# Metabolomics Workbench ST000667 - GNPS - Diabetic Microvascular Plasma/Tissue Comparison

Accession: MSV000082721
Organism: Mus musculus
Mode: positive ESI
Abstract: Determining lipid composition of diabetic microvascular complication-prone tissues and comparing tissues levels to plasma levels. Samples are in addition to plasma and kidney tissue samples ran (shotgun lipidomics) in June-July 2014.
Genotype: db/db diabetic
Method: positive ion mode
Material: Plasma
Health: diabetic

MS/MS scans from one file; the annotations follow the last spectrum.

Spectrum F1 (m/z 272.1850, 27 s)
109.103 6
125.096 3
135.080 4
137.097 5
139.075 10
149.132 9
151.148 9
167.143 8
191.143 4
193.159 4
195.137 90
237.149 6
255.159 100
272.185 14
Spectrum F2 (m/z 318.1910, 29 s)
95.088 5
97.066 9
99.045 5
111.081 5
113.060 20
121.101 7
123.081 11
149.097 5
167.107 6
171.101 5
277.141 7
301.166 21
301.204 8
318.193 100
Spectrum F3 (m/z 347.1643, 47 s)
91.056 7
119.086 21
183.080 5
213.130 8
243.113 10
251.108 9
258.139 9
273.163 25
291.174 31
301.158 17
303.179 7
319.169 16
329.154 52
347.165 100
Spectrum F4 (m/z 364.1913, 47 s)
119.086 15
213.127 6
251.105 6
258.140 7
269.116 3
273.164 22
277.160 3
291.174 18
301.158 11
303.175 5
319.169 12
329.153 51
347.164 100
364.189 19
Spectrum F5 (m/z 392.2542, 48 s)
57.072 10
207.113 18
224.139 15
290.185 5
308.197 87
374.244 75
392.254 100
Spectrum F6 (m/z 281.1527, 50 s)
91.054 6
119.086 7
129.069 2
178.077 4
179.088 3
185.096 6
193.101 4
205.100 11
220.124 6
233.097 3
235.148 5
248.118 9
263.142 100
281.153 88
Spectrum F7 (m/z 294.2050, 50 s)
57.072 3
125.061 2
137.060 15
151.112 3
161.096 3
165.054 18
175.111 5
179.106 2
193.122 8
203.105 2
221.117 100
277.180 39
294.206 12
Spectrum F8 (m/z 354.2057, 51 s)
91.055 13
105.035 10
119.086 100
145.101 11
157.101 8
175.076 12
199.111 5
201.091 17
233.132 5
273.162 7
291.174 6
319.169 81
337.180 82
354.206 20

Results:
F1 (272.1850): The ion is C14H26NO4+.
Peak assignments: m/z 272.185 precursor; m/z 255.159 C14H23O4+; m/z 237.149 C14H21O3+; m/z 195.137 C12H19O2+; m/z 193.159 C13H21O+; m/z 167.143 C11H19O+; m/z 151.148 C11H19+; m/z 149.132 C11H17+; m/z 137.097 C9H13O+; m/z 135.080 C9H11O+; m/z 109.103 C8H13+
F2 (318.1910): C15H28NO6+ fits the precursor and fragments; [M+NH4]+ of C15H24O6. Structure not assigned.
Peak assignments: m/z 318.193 precursor; m/z 301.166 C15H25O6+; m/z 171.101 C9H15O3+; m/z 167.107 C10H15O2+; m/z 149.097 C10H13O+; m/z 123.081 C8H11O+; m/z 121.101 C9H13+; m/z 113.060 C6H9O2+; m/z 111.081 C7H11O+; m/z 99.045 C5H7O2+; m/z 97.066 C6H9O+
F3 (347.1643): The ion is C23H23O3+.
Peak assignments: m/z 347.165 precursor; m/z 329.154 C23H21O2+; m/z 319.169 C22H23O2+; m/z 301.158 C22H21O+; m/z 291.174 C21H23O+; m/z 273.163 C21H21+; m/z 251.108 C17H15O2+; m/z 183.080 C13H11O+; m/z 119.086 C9H11+
F4 (364.1913): The ion is C23H26NO3+.
Peak assignments: m/z 364.189 precursor; m/z 347.164 C23H23O3+; m/z 329.153 C23H21O2+; m/z 319.169 C22H23O2+; m/z 303.175 C22H23O+; m/z 301.158 C22H21O+; m/z 291.174 C21H23O+; m/z 273.164 C21H21+; m/z 213.127 C15H17O+; m/z 119.086 C9H11+
F5 (392.2542): Ion formula probably C21H34N3O4+.
Peak assignments: m/z 392.254 precursor; m/z 374.244 C21H32N3O3+; m/z 308.197 C16H26N3O3+; m/z 224.139 C11H18N3O2+; m/z 207.113 C11H15N2O2+
F6 (281.1527): Likely formula C19H20O2 ([M+H]+, ion C19H21O2+).
Peak assignments: m/z 281.153 precursor; m/z 263.142 C19H19O+; m/z 235.148 C18H19+; m/z 205.100 C16H13+; m/z 185.096 C13H13O+; m/z 119.086 C9H11+; m/z 91.054 C7H7+
F7 (294.2050): The ion is C17H28NO3+.
Peak assignments: m/z 294.206 precursor; m/z 277.180 C17H25O3+; m/z 221.117 C13H17O3+; m/z 193.122 C12H17O2+; m/z 175.111 C12H15O+; m/z 165.054 C9H9O3+; m/z 137.060 C8H9O2+
F8 (354.2057): The ion is C22H28NO3+.
Peak assignments: m/z 354.206 precursor; m/z 337.180 C22H25O3+; m/z 319.169 C22H23O2+; m/z 291.174 C21H23O+; m/z 233.132 C18H17+; m/z 201.091 C13H13O2+; m/z 199.111 C14H15O+; m/z 175.076 C11H11O2+; m/z 157.101 C12H13+; m/z 145.101 C11H13+; m/z 119.086 C9H11+; m/z 105.035 C7H5O+; m/z 91.055 C7H7+
